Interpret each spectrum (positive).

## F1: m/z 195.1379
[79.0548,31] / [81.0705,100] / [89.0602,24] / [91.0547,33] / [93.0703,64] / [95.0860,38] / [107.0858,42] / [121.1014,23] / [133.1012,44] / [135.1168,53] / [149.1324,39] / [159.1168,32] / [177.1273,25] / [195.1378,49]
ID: The ion is C12H19O2+. Estimated probability 1.00. Retention 3.8 min.
Peak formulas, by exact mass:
  m/z 79.0548 C6H7+ loss of C6H12O2
  m/z 81.0705 C6H9+ loss of C6H10O2
  m/z 91.0547 C7H7+ loss of C5H12O2
  m/z 93.0703 C7H9+ loss of C5H10O2
  m/z 95.0860 C7H11+ loss of C5H8O2
  m/z 107.0858 C8H11+ loss of C4H8O2
  m/z 121.1014 C9H13+ loss of C3H6O2
  m/z 133.1012 C10H13+ loss of C2H6O2
  m/z 135.1168 C10H15+ loss of C2H4O2
  m/z 149.1324 C11H17+ loss of CH2O2
  m/z 159.1168 C12H15+ loss of 2 H2O
  m/z 177.1273 C12H17O+ loss of H2O
  m/z 195.1378 C12H19O2+ precursor

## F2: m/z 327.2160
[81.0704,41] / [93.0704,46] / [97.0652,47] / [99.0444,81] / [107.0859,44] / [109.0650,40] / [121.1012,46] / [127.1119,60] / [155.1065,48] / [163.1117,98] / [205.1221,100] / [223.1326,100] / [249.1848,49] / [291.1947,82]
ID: The ion is C18H31O5+. Estimated probability 0.96. Retention 3.7 min.
Peak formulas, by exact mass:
  m/z 81.0704 C6H9+
  m/z 93.0704 C7H9+
  m/z 97.0652 C6H9O+
  m/z 99.0444 C5H7O2+
  m/z 107.0859 C8H11+
  m/z 109.0650 C7H9O+
  m/z 121.1012 C9H13+
  m/z 127.1119 C8H15O+
  m/z 155.1065 C9H15O2+ loss of C9H16O3
  m/z 163.1117 C11H15O+ loss of C7H16O4
  m/z 223.1326 C13H19O3+ loss of C5H12O2
  m/z 249.1848 C16H25O2+ loss of C2H6O3
  m/z 291.1947 C18H27O3+ loss of 2 H2O

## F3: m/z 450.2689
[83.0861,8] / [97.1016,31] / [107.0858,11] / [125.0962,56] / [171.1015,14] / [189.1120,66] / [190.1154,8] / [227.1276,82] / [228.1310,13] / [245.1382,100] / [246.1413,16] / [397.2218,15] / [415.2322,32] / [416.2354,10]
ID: Ion formula probably C21H40NO9+. Retention 4.0 min.
Peak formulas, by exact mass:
  m/z 83.0861 C6H11+
  m/z 97.1016 C7H13+
  m/z 107.0858 C8H11+
  m/z 125.0962 C8H13O+
  m/z 171.1015 C9H15O3+
  m/z 189.1120 C9H17O4+
  m/z 227.1276 C12H19O4+
  m/z 245.1382 C12H21O5+
  m/z 397.2218 C21H33O7+ loss of 2 H2O + NH3
  m/z 415.2322 C21H35O8+ loss of H2O + NH3

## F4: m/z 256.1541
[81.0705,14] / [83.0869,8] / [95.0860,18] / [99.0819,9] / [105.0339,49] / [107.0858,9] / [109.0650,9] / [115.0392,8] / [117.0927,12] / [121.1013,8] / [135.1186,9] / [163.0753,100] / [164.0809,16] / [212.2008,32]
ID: C13H22NO4+; most likely C13H18O4 as [M+NH4]+. No structure assigned. Likely class: Benzene and substituted derivatives. Estimated probability 0.98. Retention 3.8 min.
Peak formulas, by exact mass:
  m/z 81.0705 C6H9+ loss of C7H13NO4
  m/z 95.0860 C7H11+ loss of C6H11NO4
  m/z 105.0339 C7H5O+ loss of C6H17NO3
  m/z 107.0858 C8H11+ loss of C5H11NO4
  m/z 109.0650 C7H9O+ loss of C6H13NO3
  m/z 115.0392 C5H7O3+ loss of C8H15NO
  m/z 121.1013 C9H13+ loss of C4H9NO4
  m/z 163.0753 C10H11O2+ loss of C3H11NO2

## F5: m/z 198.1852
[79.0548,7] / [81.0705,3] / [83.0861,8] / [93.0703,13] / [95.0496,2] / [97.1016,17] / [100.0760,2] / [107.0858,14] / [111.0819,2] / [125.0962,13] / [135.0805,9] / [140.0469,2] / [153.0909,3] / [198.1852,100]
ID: The ion is C12H24NO+. Estimated probability 0.99. Retention 4.0 min.
Peak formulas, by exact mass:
  m/z 79.0548 C6H7+ loss of C6H17NO
  m/z 81.0705 C6H9+ loss of C6H15NO
  m/z 83.0861 C6H11+ loss of C6H13NO
  m/z 93.0703 C7H9+ loss of C5H15NO
  m/z 95.0496 C6H7O+ loss of C6H17N
  m/z 97.1016 C7H13+ loss of C5H11NO
  m/z 100.0760 C5H10NO+ loss of C7H14
  m/z 107.0858 C8H11+ loss of C4H13NO
  m/z 125.0962 C8H13O+ loss of C4H11N
  m/z 198.1852 C12H24NO+ precursor

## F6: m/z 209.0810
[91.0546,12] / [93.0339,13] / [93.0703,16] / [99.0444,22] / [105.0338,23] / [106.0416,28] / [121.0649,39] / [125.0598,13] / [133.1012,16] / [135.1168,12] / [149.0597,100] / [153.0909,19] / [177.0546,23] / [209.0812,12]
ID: The ion is C11H13O4+. Estimated probability 1.00. Retention 3.7 min.
Peak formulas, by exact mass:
  m/z 91.0546 C7H7+ loss of C4H6O4
  m/z 93.0339 C6H5O+ loss of C5H8O3
  m/z 93.0703 C7H9+ loss of C4H4O4
  m/z 99.0444 C5H7O2+ loss of C6H6O2
  m/z 105.0338 C7H5O+ loss of C4H8O3
  m/z 106.0416 C7H6O+•
  m/z 121.0649 C8H9O+ loss of C3H4O3
  m/z 125.0598 C7H9O2+ loss of C4H4O2
  m/z 149.0597 C9H9O2+ loss of C2H4O2
  m/z 153.0909 C9H13O2+ loss of C2O2
  m/z 177.0546 C10H9O3+ loss of CH4O
  m/z 209.0812 C11H13O4+ precursor

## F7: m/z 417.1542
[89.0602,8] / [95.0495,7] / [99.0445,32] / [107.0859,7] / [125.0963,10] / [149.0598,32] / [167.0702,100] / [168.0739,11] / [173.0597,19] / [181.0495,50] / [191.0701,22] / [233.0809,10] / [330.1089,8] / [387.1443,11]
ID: The ion is C22H25O8+. Estimated probability 0.96. Retention 3.7 min.
Peak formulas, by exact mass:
  m/z 89.0602 C4H9O2+
  m/z 95.0495 C6H7O+
  m/z 99.0445 C5H7O2+
  m/z 107.0859 C8H11+
  m/z 125.0963 C8H13O+
  m/z 149.0598 C9H9O2+
  m/z 167.0702 C9H11O3+
  m/z 173.0597 C11H9O2+
  m/z 181.0495 C9H9O4+
  m/z 191.0701 C11H11O3+
  m/z 233.0809 C13H13O4+ loss of C9H12O4
  m/z 387.1443 C21H23O7+ loss of CH2O

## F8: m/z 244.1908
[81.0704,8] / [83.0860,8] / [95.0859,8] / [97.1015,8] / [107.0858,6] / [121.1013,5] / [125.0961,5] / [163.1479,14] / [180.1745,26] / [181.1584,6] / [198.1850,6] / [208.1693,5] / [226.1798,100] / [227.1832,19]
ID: C13H26NO3+; most likely C13H25NO3 as [M+H]+. No structure assigned. Likely class: Fatty Acyls. Estimated probability 0.97. Retention 3.8 min.
Possible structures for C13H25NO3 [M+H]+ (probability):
  0.21 13-amino-13-oxotridecanoic acid, NC(=O)CCCCCCCCCCCC(=O)O (in silico)
  0.79 none of these
Peak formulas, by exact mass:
  m/z 81.0704 C6H9+ loss of C7H17NO3
  m/z 83.0860 C6H11+ loss of C7H15NO3
  m/z 95.0859 C7H11+ loss of C6H15NO3
  m/z 97.1015 C7H13+ loss of C6H13NO3
  m/z 107.0858 C8H11+ loss of C5H15NO3
  m/z 121.1013 C9H13+ loss of C4H13NO3
  m/z 125.0961 C8H13O+ loss of C5H13NO2
  m/z 163.1479 C12H19+ loss of CH7NO3
  m/z 180.1745 C12H22N+ loss of CH2O2 + H2O
  m/z 181.1584 C12H21O+ loss of CH5NO2
  m/z 198.1850 C12H24NO+ loss of CH2O2
  m/z 208.1693 C13H22NO+ loss of 2 H2O
  m/z 226.1798 C13H24NO2+ loss of H2O

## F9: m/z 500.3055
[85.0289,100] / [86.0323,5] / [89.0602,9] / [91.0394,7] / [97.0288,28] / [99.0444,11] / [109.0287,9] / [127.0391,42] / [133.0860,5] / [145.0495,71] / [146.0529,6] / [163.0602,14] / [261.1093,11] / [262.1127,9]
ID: C22H46NO11+; most likely C22H42O11 as [M+NH4]+. No structure assigned. Estimated probability 0.95. Retention 3.8 min.
Peak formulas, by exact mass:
  m/z 85.0289 C4H5O2+
  m/z 89.0602 C4H9O2+
  m/z 91.0394 C3H7O3+
  m/z 97.0288 C5H5O2+
  m/z 99.0444 C5H7O2+
  m/z 109.0287 C6H5O2+
  m/z 127.0391 C6H7O3+
  m/z 133.0860 C6H13O3+
  m/z 145.0495 C6H9O4+
  m/z 163.0602 C6H11O5+

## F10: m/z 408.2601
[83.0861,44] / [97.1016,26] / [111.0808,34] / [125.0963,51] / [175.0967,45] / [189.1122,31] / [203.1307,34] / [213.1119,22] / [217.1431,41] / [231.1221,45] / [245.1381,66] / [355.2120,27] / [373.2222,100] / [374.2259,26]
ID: The ion is C19H38NO8+. Estimated probability 0.99. Retention 3.6 min.
Peak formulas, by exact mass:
  m/z 83.0861 C6H11+
  m/z 97.1016 C7H13+
  m/z 111.0808 C7H11O+
  m/z 125.0963 C8H13O+
  m/z 175.0967 C8H15O4+
  m/z 189.1122 C9H17O4+
  m/z 203.1307 C13H17NO+•
  m/z 213.1119 C11H17O4+ loss of C8H21NO4
  m/z 217.1431 C11H21O4+ loss of C8H17NO4
  m/z 231.1221 C11H19O5+ loss of C8H19NO3
  m/z 245.1381 C12H21O5+ loss of C7H17NO3
  m/z 355.2120 C19H31O6+ loss of 2 H2O + NH3
  m/z 373.2222 C19H33O7+ loss of H2O + NH3

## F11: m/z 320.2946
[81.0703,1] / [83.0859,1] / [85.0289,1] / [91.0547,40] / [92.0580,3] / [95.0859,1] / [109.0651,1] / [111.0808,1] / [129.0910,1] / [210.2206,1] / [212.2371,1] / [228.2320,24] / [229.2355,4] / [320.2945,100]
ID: C21H38NO+; most likely C21H38NO as [M]+. No structure assigned. Likely class: Benzene and substituted derivatives. Estimated probability 0.92. Retention 3.9 min.
Possible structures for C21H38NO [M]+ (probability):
  0.48 benzyl-(12-hydroxydodecyl)-dimethylazanium, C[N+](C)(CCCCCCCCCCCCO)Cc1ccccc1
  0.12 benzyl-(2-hydroxydodecyl)-dimethylazanium, CCCCCCCCCCC(O)C[N+](C)(C)Cc1ccccc1
  0.10 benzyl-(11-hydroxydodecyl)-dimethylazanium, CC(O)CCCCCCCCCC[N+](C)(C)Cc1ccccc1
  0.30 none of these
Peak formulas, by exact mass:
  m/z 91.0547 C7H7+
  m/z 228.2320 C14H30NO+ loss of C7H8
  m/z 320.2945 C21H38NO+ precursor

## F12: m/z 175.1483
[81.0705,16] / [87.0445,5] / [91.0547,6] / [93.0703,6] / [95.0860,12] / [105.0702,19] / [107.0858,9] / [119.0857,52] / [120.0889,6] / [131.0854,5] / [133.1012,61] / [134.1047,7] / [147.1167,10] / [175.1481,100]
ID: The ion is C13H19+. Estimated probability 1.00. Retention 3.6 min.
Peak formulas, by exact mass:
  m/z 81.0705 C6H9+ loss of C7H10
  m/z 91.0547 C7H7+ loss of C6H12
  m/z 93.0703 C7H9+ loss of C6H10
  m/z 95.0860 C7H11+ loss of C6H8
  m/z 105.0702 C8H9+ loss of C5H10
  m/z 107.0858 C8H11+ loss of C5H8
  m/z 119.0857 C9H11+ loss of C4H8
  m/z 131.0854 C10H11+ loss of C3H8
  m/z 133.1012 C10H13+ loss of C3H6
  m/z 147.1167 C11H15+ loss of C2H4
  m/z 175.1481 C13H19+ precursor

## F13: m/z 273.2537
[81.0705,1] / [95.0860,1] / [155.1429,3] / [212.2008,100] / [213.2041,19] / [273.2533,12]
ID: The ion is C15H33N2O2+. Estimated probability 0.99. Retention 3.8 min.
Peak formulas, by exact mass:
  m/z 212.2008 C13H26NO+ loss of C2H7NO
  m/z 273.2533 C15H33N2O2+ precursor

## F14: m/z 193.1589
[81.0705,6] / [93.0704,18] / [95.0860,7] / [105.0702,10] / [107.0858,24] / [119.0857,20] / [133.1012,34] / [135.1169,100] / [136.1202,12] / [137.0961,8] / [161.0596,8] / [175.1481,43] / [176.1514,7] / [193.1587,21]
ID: C13H21O+; most likely C13H20O as [M+H]+. No structure assigned. Estimated probability 0.80. Retention 3.6 min.
Possible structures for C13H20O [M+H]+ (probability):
  0.10 Ionone, CC(=O)C=CC1C(C)=CCCC1(C)C
  0.05 1-(3-methyl-6-prop-1-en-2-ylcyclohex-2-en-1-yl)propan-2-one, C=C(C)C1CCC(C)=CC1CC(C)=O
  0.04 pseudoionone, CC(=O)C=CC=C(C)CCC=C(C)C
  0.81 none of these
Peak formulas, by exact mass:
  m/z 81.0705 C6H9+ loss of C7H12O
  m/z 93.0704 C7H9+ loss of C6H12O
  m/z 95.0860 C7H11+ loss of C6H10O
  m/z 105.0702 C8H9+ loss of C5H12O
  m/z 107.0858 C8H11+ loss of C5H10O
  m/z 119.0857 C9H11+ loss of C4H10O
  m/z 133.1012 C10H13+ loss of C3H8O
  m/z 135.1169 C10H15+ loss of C3H6O
  m/z 137.0961 C9H13O+ loss of C4H8
  m/z 175.1481 C13H19+ loss of H2O
  m/z 193.1587 C13H21O+ precursor

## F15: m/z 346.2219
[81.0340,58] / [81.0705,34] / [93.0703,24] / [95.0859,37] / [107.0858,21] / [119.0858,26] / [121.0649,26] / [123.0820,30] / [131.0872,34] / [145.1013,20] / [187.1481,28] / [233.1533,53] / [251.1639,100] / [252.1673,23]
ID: C17H32NO6+; most likely C17H28O6 as [M+NH4]+. No structure assigned. Estimated probability 0.95. Retention 4.0 min.
Peak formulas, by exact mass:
  m/z 81.0340 C5H5O+
  m/z 81.0705 C6H9+
  m/z 93.0703 C7H9+
  m/z 95.0859 C7H11+
  m/z 107.0858 C8H11+
  m/z 119.0858 C9H11+
  m/z 121.0649 C8H9O+
  m/z 145.1013 C11H13+
  m/z 187.1481 C14H19+ loss of C3H13NO6
  m/z 233.1533 C15H21O2+ loss of C2H11NO4
  m/z 251.1639 C15H23O3+ loss of C2H9NO3

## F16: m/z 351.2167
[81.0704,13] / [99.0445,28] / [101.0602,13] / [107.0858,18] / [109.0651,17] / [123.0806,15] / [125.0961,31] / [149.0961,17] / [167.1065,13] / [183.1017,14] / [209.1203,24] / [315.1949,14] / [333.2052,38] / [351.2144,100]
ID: No annotation. Retention 3.7 min.

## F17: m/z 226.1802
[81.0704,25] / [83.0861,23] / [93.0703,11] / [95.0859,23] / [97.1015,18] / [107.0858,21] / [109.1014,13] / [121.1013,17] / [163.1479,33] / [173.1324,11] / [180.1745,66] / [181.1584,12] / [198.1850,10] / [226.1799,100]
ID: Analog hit: Brassylic acid | O=C(O)CCCCCCCCCCCC(=O)O | [M+H-H2O]+ | delta -0.9840 | +HN -O. Ion formula C13H24NO2+. Most simply O replaced by NH (such as acid to amide), position undetermined. The formula is firmer than the structure. Retention 3.8 min.
Peak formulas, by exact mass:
  m/z 81.0704 C6H9+ loss of C7H15NO2
  m/z 83.0861 C6H11+ loss of C7H13NO2
  m/z 93.0703 C7H9+ loss of C6H15NO2
  m/z 95.0859 C7H11+ loss of C6H13NO2
  m/z 97.1015 C7H13+ loss of C6H11NO2
  m/z 107.0858 C8H11+ loss of C5H13NO2
  m/z 109.1014 C8H13+ loss of C5H11NO2
  m/z 121.1013 C9H13+ loss of C4H11NO2
  m/z 163.1479 C12H19+ loss of CH5NO2
  m/z 173.1324 C13H17+ loss of 2 H2O + NH3
  m/z 180.1745 C12H22N+ loss of CH2O2
  m/z 181.1584 C12H21O+ loss of CH3NO
  m/z 226.1799 C13H24NO2+ precursor

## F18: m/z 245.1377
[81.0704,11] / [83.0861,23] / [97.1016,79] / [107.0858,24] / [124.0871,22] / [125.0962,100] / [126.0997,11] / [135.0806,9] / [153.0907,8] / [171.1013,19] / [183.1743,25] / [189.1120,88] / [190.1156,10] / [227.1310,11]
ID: Unknown. Retention 4.0 min.

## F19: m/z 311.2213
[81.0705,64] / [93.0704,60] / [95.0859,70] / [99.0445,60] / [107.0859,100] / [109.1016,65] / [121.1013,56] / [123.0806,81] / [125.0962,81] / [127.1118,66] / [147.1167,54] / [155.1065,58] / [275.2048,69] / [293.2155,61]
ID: Unassigned. Retention 4.0 min.

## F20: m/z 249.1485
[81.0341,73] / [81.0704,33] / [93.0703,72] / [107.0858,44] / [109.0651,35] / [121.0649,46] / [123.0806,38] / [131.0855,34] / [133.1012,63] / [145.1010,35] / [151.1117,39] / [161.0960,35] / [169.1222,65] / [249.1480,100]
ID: The ion is C15H21O3+. Likely class: Prenol lipids. Estimated probability 1.00. Retention 3.7 min.
Peak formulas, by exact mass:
  m/z 81.0341 C5H5O+ loss of C10H16O2
  m/z 81.0704 C6H9+ loss of C9H12O3
  m/z 93.0703 C7H9+ loss of C8H12O3
  m/z 107.0858 C8H11+ loss of C7H10O3
  m/z 109.0651 C7H9O+ loss of C8H12O2
  m/z 121.0649 C8H9O+ loss of C7H12O2
  m/z 123.0806 C8H11O+ loss of C7H10O2
  m/z 131.0855 C10H11+ loss of C5H10O3
  m/z 133.1012 C10H13+ loss of C5H8O3
  m/z 145.1010 C11H13+ loss of C4H8O3
  m/z 151.1117 C10H15O+ loss of C5H6O2
  m/z 161.0960 C11H13O+ loss of C4H8O2
  m/z 169.1222 C10H17O2+ loss of C5H4O
  m/z 249.1480 C15H21O3+ precursor

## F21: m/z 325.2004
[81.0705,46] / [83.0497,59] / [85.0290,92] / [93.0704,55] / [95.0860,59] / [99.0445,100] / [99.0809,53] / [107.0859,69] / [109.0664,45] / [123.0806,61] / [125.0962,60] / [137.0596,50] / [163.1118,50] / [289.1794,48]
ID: C18H29O5+; most likely C18H28O5 as [M+H]+. No structure assigned. Estimated probability 0.86. Retention 3.9 min.
Possible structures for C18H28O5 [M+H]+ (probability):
  0.09 Hymeglusin, CC(=CC(=O)O)C=C(C)CC(C)CCCCC1OC(=O)C1CO
  0.05 CC12CC3OCCCC3OC1CC1OC3CCCOC3CC1O2
  0.86 none of these
Peak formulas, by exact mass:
  m/z 81.0705 C6H9+
  m/z 83.0497 C5H7O+
  m/z 85.0290 C4H5O2+
  m/z 93.0704 C7H9+
  m/z 95.0860 C7H11+
  m/z 99.0445 C5H7O2+
  m/z 99.0809 C6H11O+
  m/z 107.0859 C8H11+
  m/z 123.0806 C8H11O+
  m/z 125.0962 C8H13O+
  m/z 137.0596 C8H9O2+ loss of C10H20O3
  m/z 163.1118 C11H15O+ loss of C7H14O4
  m/z 289.1794 C18H25O3+ loss of 2 H2O

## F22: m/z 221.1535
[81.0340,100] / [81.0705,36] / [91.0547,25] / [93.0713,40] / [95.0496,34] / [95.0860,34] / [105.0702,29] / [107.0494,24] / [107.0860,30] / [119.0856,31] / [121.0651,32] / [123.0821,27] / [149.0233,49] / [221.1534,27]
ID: The ion is C14H21O2+. Estimated probability 0.99. Retention 4.0 min.
Peak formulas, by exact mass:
  m/z 81.0340 C5H5O+ loss of C9H16O
  m/z 81.0705 C6H9+ loss of C8H12O2
  m/z 91.0547 C7H7+ loss of C7H14O2
  m/z 95.0496 C6H7O+ loss of C8H14O
  m/z 95.0860 C7H11+ loss of C7H10O2
  m/z 105.0702 C8H9+ loss of C6H12O2
  m/z 107.0494 C7H7O+ loss of C7H14O
  m/z 107.0860 C8H11+ loss of C6H10O2
  m/z 119.0856 C9H11+ loss of C5H10O2
  m/z 121.0651 C8H9O+ loss of C6H12O
  m/z 221.1534 C14H21O2+ precursor

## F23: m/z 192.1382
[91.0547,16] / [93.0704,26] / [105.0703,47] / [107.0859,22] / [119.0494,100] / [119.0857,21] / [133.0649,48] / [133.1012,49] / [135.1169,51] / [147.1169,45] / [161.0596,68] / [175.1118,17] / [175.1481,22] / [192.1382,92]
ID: The ion is C12H18NO+. Estimated probability 1.00. Retention 3.9 min.
Peak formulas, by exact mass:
  m/z 91.0547 C7H7+ loss of C5H11NO
  m/z 93.0704 C7H9+ loss of C5H9NO
  m/z 105.0703 C8H9+ loss of C4H9NO
  m/z 107.0859 C8H11+ loss of C4H7NO
  m/z 119.0494 C8H7O+ loss of C4H11N
  m/z 119.0857 C9H11+ loss of C3H7NO
  m/z 133.0649 C9H9O+ loss of C3H9N
  m/z 133.1012 C10H13+ loss of C2H5NO
  m/z 135.1169 C10H15+ loss of C2H3NO
  m/z 147.1169 C11H15+ loss of CH3NO
  m/z 175.1118 C12H15O+ loss of NH3
  m/z 192.1382 C12H18NO+ precursor

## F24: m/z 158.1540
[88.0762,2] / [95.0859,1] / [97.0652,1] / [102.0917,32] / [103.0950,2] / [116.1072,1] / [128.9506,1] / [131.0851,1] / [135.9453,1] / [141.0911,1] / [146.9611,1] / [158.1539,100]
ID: C9H20NO+; most likely C9H19NO as [M+H]+. No structure assigned. Estimated probability 0.94. Retention 4.0 min.
Peak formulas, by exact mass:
  m/z 88.0762 C4H10NO+ loss of C5H10
  m/z 102.0917 C5H12NO+ loss of C4H8
  m/z 158.1539 C9H20NO+ precursor

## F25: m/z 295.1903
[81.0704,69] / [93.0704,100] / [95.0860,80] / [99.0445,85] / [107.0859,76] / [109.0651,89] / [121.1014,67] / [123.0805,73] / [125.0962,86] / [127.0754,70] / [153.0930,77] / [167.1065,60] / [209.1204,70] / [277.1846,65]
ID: Not annotated. Retention 3.7 min.

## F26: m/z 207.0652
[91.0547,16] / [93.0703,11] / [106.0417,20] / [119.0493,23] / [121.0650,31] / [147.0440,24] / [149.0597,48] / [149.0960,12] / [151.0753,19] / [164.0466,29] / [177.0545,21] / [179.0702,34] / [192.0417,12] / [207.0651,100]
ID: The ion is C11H11O4+. Estimated probability 1.00. Retention 3.7 min.
Peak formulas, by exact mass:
  m/z 91.0547 C7H7+ loss of C4H4O4
  m/z 93.0703 C7H9+ loss of C4H2O4
  m/z 106.0417 C7H6O+•
  m/z 119.0493 C8H7O+ loss of C3H4O3
  m/z 121.0650 C8H9O+ loss of C3H2O3
  m/z 147.0440 C9H7O2+ loss of C2H4O2
  m/z 149.0597 C9H9O2+ loss of C2H2O2
  m/z 151.0753 C9H11O2+ loss of C2O2
  m/z 164.0466 C9H8O3+•
  m/z 177.0545 C10H9O3+ loss of CH2O
  m/z 179.0702 C10H11O3+ loss of CO
  m/z 192.0417 C10H8O4+•
  m/z 207.0651 C11H11O4+ precursor

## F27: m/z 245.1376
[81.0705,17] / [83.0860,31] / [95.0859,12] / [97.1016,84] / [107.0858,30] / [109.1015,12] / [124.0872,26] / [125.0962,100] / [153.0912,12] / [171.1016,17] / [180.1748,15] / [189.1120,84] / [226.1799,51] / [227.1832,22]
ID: No confident match or formula. Retention 3.8 min.

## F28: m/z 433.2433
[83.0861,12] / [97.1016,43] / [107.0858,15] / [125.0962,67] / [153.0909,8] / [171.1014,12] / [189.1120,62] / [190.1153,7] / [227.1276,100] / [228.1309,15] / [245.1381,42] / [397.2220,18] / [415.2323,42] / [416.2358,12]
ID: Ion formula probably C21H37O9+. Retention 4.1 min.
Peak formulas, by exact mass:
  m/z 83.0861 C6H11+
  m/z 97.1016 C7H13+
  m/z 107.0858 C8H11+
  m/z 125.0962 C8H13O+
  m/z 153.0909 C9H13O2+
  m/z 171.1014 C9H15O3+
  m/z 189.1120 C9H17O4+
  m/z 227.1276 C12H19O4+
  m/z 245.1381 C12H21O5+ loss of C9H16O4
  m/z 397.2220 C21H33O7+ loss of 2 H2O
  m/z 415.2323 C21H35O8+ loss of H2O

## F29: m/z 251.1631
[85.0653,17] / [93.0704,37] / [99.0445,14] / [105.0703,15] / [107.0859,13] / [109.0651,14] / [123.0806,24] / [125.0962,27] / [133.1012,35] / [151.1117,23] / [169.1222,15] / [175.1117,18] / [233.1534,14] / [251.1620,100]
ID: Not annotated. Retention 3.6 min.

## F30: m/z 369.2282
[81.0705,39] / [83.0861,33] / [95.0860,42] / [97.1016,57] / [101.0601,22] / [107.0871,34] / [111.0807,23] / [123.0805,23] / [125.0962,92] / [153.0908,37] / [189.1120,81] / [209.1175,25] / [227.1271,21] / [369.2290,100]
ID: The ion is C20H33O6+. Estimated probability 1.00. Retention 3.8 min.
Peak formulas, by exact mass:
  m/z 81.0705 C6H9+
  m/z 83.0861 C6H11+
  m/z 95.0860 C7H11+
  m/z 97.1016 C7H13+
  m/z 101.0601 C5H9O2+
  m/z 111.0807 C7H11O+
  m/z 123.0805 C8H11O+
  m/z 125.0962 C8H13O+
  m/z 153.0908 C9H13O2+
  m/z 189.1120 C9H17O4+ loss of C11H16O2
  m/z 209.1175 C12H17O3+ loss of C8H16O3
  m/z 227.1271 C12H19O4+ loss of C8H14O2
  m/z 369.2290 C20H33O6+ precursor

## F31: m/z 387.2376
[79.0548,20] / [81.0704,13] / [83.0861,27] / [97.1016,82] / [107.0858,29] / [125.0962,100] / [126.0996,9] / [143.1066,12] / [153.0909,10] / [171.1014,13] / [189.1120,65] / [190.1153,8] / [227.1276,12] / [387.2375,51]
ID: The ion is C20H35O7+. Estimated probability 0.97. Retention 3.8 min.
Peak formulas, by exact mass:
  m/z 79.0548 C6H7+
  m/z 81.0704 C6H9+
  m/z 83.0861 C6H11+
  m/z 97.1016 C7H13+
  m/z 107.0858 C8H11+
  m/z 125.0962 C8H13O+
  m/z 143.1066 C8H15O2+
  m/z 153.0909 C9H13O2+
  m/z 171.1014 C9H15O3+
  m/z 189.1120 C9H17O4+ loss of C11H18O3
  m/z 227.1276 C12H19O4+ loss of C8H16O3
  m/z 387.2375 C20H35O7+ precursor

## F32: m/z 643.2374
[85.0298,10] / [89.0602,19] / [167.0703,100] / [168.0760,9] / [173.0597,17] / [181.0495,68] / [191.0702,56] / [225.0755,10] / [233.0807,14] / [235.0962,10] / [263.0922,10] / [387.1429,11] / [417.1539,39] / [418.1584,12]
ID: C33H39O13+; most likely C33H38O13 as [M+H]+. No structure assigned. Likely class: Furanoid lignans. Estimated probability 0.89. Retention 3.7 min.
Peak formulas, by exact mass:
  m/z 89.0602 C4H9O2+
  m/z 167.0703 C9H11O3+
  m/z 173.0597 C11H9O2+
  m/z 181.0495 C9H9O4+
  m/z 191.0702 C11H11O3+
  m/z 225.0755 C11H13O5+
  m/z 233.0807 C13H13O4+
  m/z 235.0962 C13H15O4+
  m/z 263.0922 C14H15O5+
  m/z 387.1429 C21H23O7+
  m/z 417.1539 C22H25O8+

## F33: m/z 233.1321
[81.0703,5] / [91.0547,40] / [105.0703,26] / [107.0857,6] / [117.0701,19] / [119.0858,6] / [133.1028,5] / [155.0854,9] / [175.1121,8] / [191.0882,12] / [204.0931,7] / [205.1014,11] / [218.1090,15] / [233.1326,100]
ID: The ion is C18H17+. Estimated probability 1.00. Retention 3.8 min.
Peak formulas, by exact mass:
  m/z 81.0703 C6H9+ loss of C12H8
  m/z 91.0547 C7H7+ loss of C11H10
  m/z 105.0703 C8H9+ loss of C10H8
  m/z 107.0857 C8H11+ loss of C10H6
  m/z 117.0701 C9H9+ loss of C9H8
  m/z 119.0858 C9H11+ loss of C9H6
  m/z 155.0854 C12H11+ loss of C6H6
  m/z 204.0931 C16H12+•
  m/z 205.1014 C16H13+ loss of C2H4
  m/z 218.1090 C17H14+•
  m/z 233.1326 C18H17+ precursor

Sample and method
Listed for the study as a whole: Homo sapiens, environmental samples
MS platform: Orbitrap (Q-Exactive)
Preparation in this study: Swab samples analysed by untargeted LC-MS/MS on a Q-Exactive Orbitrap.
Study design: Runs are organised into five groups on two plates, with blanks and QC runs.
Material: swab
